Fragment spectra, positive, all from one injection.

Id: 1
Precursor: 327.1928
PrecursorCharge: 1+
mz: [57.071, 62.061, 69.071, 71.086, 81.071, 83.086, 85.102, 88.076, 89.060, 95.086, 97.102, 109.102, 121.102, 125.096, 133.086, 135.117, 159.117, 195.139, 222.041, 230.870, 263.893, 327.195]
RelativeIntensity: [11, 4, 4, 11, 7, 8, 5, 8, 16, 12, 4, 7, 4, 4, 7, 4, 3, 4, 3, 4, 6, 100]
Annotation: The ion is C19H28NaO3+. This ion alone may not settle the call. It comes off at 13.7 min.
Assigned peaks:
- 57.071: C4H9+
- 69.071: C5H9+
- 71.086: C5H11+
- 81.071: C6H9+
- 83.086: C6H11+
- 85.102: C6H13+
- 95.086: C7H11+
- 97.102: C7H13+
- 109.102: C8H13+
- 121.102: C9H13+
- 125.096: C8H13O+
- 135.117: C10H15+
- 159.117: C12H15+
- 195.139: C12H19O2+
- 327.195: C19H28NaO3+ precursor

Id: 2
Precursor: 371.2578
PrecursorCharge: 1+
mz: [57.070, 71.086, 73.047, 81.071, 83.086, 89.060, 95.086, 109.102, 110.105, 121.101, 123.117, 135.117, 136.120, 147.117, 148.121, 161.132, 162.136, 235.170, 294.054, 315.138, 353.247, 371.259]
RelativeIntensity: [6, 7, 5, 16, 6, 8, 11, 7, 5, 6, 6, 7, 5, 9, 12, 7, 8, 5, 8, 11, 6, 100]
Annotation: The ion is C24H35O3+. It comes off at 13.7 min.
Assigned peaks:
- 57.070: C4H9+
- 71.086: C5H11+
- 81.071: C6H9+
- 83.086: C6H11+
- 95.086: C7H11+
- 109.102: C8H13+
- 121.101: C9H13+
- 123.117: C9H15+
- 135.117: C10H15+
- 147.117: C11H15+
- 161.132: C12H17+
- 235.170: C15H23O2+
- 371.259: C24H35O3+ precursor

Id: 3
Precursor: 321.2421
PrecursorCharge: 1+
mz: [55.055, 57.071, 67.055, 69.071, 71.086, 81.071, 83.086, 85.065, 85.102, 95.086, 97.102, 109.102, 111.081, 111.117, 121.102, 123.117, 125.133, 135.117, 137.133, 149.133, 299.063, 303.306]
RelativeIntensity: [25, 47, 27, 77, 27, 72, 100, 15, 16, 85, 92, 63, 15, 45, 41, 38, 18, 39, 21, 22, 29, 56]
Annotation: The ion is C20H33O3+. It comes off at 13.7 min.
Assigned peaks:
- 55.055: C4H7+
- 57.071: C4H9+
- 67.055: C5H7+
- 69.071: C5H9+
- 71.086: C5H11+
- 81.071: C6H9+
- 83.086: C6H11+
- 85.065: C5H9O+
- 85.102: C6H13+
- 95.086: C7H11+
- 97.102: C7H13+
- 109.102: C8H13+
- 111.081: C7H11O+
- 111.117: C8H15+
- 121.102: C9H13+
- 123.117: C9H15+
- 125.133: C9H17+
- 135.117: C10H15+
- 137.133: C10H17+
- 149.133: C11H17+

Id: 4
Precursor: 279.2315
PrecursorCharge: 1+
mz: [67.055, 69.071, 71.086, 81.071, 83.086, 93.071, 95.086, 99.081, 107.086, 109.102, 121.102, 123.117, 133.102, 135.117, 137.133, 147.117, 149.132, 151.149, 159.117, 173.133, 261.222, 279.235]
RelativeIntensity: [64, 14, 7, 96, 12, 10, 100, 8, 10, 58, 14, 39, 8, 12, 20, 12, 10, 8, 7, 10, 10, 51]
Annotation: The ion is C18H31O2+. Class: Fatty Acyls. It comes off at 13.7 min.
Assigned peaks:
- 67.055: C5H7+
- 69.071: C5H9+
- 71.086: C5H11+
- 81.071: C6H9+
- 83.086: C6H11+
- 93.071: C7H9+
- 95.086: C7H11+
- 99.081: C6H11O+
- 107.086: C8H11+
- 109.102: C8H13+
- 121.102: C9H13+
- 123.117: C9H15+
- 133.102: C10H13+
- 135.117: C10H15+
- 137.133: C10H17+
- 147.117: C11H15+
- 151.149: C11H19+
- 261.222: C18H29O+
- 279.235: C18H31O2+ precursor

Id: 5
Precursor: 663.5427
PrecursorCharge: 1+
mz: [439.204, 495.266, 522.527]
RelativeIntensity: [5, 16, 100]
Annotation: Lipid PE-Cer 34:0;O2 (C36H75N2O6P, [M+H]+); chains and positions are not fixed. It comes off at 13.7 min.
Assigned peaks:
- 522.527: C34H68NO2+

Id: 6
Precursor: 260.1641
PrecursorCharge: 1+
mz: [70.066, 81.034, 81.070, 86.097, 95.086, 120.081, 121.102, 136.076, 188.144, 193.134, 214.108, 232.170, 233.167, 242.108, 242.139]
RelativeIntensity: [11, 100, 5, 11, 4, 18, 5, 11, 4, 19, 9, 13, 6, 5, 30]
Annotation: The ion is C16H22NO2+. It comes off at 13.7 min.
Assigned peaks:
- 70.066: C4H8N+
- 81.034: C5H5O+
- 81.070: C6H9+
- 86.097: C5H12N+
- 95.086: C7H11+
- 120.081: C8H10N+
- 121.102: C9H13+
- 136.076: C8H10NO+
- 188.144: C13H18N+
- 232.170: C15H22NO+
Ranked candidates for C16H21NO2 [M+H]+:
- N-(furan-2-ylmethyl)adamantane-1-carboxamide, O=C(NCc1ccco1)C12CC3CC(CC(C3)C1)C2, p=0.17
- C=C1C2(C(=O)NCc3ccco3)CCC(C2)C1(C)C, p=0.04
- other, p=0.79

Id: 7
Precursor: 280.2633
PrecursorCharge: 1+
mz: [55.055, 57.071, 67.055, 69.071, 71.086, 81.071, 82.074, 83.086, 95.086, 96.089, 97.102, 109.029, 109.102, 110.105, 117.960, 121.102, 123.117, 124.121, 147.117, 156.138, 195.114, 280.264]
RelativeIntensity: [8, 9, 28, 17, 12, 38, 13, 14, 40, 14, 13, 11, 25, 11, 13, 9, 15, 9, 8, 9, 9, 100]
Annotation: The ion is C18H34NO+. Class: Fatty Acyls. May be an in-source fragment. It comes off at 13.7 min.
Assigned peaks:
- 55.055: C4H7+
- 57.071: C4H9+
- 67.055: C5H7+
- 69.071: C5H9+
- 71.086: C5H11+
- 81.071: C6H9+
- 83.086: C6H11+
- 95.086: C7H11+
- 97.102: C7H13+
- 109.102: C8H13+
- 121.102: C9H13+
- 123.117: C9H15+
- 147.117: C11H15+
- 156.138: C9H18NO+
- 280.264: C18H34NO+ precursor

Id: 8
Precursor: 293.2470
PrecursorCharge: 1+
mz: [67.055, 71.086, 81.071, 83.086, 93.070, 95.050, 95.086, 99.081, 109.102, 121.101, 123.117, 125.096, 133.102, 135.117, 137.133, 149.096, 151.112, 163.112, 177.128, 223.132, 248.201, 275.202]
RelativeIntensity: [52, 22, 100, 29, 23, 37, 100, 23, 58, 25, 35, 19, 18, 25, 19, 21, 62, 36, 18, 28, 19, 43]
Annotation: The ion is C19H33O2+. It comes off at 13.7 min.
Assigned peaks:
- 67.055: C5H7+
- 71.086: C5H11+
- 81.071: C6H9+
- 83.086: C6H11+
- 93.070: C7H9+
- 95.050: C6H7O+
- 95.086: C7H11+
- 99.081: C6H11O+
- 109.102: C8H13+
- 121.101: C9H13+
- 123.117: C9H15+
- 125.096: C8H13O+
- 133.102: C10H13+
- 135.117: C10H15+
- 137.133: C10H17+
- 149.096: C10H13O+
- 151.112: C10H15O+
- 163.112: C11H15O+
- 177.128: C12H17O+

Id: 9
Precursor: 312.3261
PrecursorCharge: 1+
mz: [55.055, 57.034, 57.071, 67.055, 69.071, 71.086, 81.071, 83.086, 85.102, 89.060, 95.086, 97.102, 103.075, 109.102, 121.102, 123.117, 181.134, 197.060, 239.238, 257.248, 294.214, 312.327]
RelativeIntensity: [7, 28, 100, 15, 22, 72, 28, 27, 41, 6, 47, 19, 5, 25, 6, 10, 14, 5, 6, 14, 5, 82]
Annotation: The ion is C20H42NO+. It comes off at 13.7 min.
Assigned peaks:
- 55.055: C4H7+
- 57.034: C3H5O+
- 57.071: C4H9+
- 67.055: C5H7+
- 69.071: C5H9+
- 71.086: C5H11+
- 81.071: C6H9+
- 83.086: C6H11+
- 85.102: C6H13+
- 95.086: C7H11+
- 97.102: C7H13+
- 109.102: C8H13+
- 121.102: C9H13+
- 123.117: C9H15+
- 239.238: C16H31O+
- 312.327: C20H42NO+ precursor

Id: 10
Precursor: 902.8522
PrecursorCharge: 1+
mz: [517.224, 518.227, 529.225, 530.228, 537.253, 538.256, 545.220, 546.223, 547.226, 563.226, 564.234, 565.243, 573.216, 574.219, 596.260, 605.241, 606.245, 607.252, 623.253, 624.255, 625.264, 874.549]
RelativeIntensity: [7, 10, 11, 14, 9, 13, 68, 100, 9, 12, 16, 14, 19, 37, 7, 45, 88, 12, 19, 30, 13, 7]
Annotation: Unknown. It comes off at 13.7 min.

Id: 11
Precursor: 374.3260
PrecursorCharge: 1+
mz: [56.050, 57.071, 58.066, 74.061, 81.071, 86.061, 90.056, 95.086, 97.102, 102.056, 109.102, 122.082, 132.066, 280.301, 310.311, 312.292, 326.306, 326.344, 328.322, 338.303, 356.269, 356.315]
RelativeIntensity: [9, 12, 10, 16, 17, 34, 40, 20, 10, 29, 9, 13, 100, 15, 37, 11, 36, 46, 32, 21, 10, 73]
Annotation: Likely formula C21H43NO4 ([M+H]+, ion C21H44NO4+). Class: Carboxylic acids and derivatives. It comes off at 13.7 min.
Assigned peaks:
- 56.050: C3H6N+
- 57.071: C4H9+
- 58.066: C3H8N+
- 74.061: C3H8NO+
- 81.071: C6H9+
- 86.061: C4H8NO+
- 90.056: C3H8NO2+
- 95.086: C7H11+
- 97.102: C7H13+
- 102.056: C4H8NO2+
- 109.102: C8H13+
- 122.082: C4H12NO3+
- 132.066: C5H10NO3+
- 280.301: C19H38N+
- 310.311: C20H40NO+
- 312.292: C19H38NO2+
- 326.306: C20H40NO2+
- 328.322: C20H42NO2+
Ranked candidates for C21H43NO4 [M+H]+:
- CCCCCCCCCCCCCCCC(O)C(CO)NC(C)C(=O)O (in silico), p=0.20
- other, p=0.80

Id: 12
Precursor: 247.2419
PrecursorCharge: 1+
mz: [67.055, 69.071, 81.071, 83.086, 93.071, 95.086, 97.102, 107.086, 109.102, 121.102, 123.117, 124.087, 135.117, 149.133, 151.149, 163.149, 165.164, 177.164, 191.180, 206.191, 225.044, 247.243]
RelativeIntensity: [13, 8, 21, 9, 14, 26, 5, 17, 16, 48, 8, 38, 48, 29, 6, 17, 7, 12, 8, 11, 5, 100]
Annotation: The ion is C18H31+. May be an in-source fragment. It comes off at 13.7 min.
Assigned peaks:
- 67.055: C5H7+
- 69.071: C5H9+
- 81.071: C6H9+
- 83.086: C6H11+
- 93.071: C7H9+
- 95.086: C7H11+
- 97.102: C7H13+
- 107.086: C8H11+
- 109.102: C8H13+
- 121.102: C9H13+
- 123.117: C9H15+
- 135.117: C10H15+
- 149.133: C11H17+
- 151.149: C11H19+
- 163.149: C12H19+
- 165.164: C12H21+
- 177.164: C13H21+
- 191.180: C14H23+
- 247.243: C18H31+ precursor

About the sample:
Source given for the study: cereal vinegar sediment (food)
Mass spectrometer: Q Exactive HF-X
Method: positive mode, HSS T3, Q Exactive HF-X
Material: cereal vinegar sediment
Extract: 80% methanol
Project: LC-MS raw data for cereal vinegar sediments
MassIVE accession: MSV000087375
